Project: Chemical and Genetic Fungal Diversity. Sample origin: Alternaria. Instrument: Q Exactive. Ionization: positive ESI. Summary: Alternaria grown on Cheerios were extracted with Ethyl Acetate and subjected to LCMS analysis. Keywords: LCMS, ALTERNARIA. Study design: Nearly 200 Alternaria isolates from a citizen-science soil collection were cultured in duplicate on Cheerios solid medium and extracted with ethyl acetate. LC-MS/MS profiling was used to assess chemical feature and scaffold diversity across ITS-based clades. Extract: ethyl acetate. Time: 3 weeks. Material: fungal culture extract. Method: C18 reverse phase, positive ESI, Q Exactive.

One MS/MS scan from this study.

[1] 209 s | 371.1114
(57.0701;19) = C4H9+
(71.0855;26) = C5H11+
(95.0490;25) = C6H7O+
(101.0596;48) = C5H9O2+
(111.0439;40) = C6H7O2+
(129.0544;84) = C6H9O3+
(147.0650;100) = C6H11O4+
(261.1068;20)
(293.0800;25) = C18H13O4+ (loss of C2H6O3)
(321.0751;31) = C19H13O5+ (loss of CH6O2)
(325.1057;21) = C19H17O5+ (loss of CH2O2)
(339.0859;20) = C19H15O6+ (loss of CH4O)
(353.1020;19) = C20H17O6+ (loss of H2O)
(371.1119;92) = C20H19O7+ precursor

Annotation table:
1 (371.1114): Formula only (level 4): ion C20H19O7+; adduct uncertain.
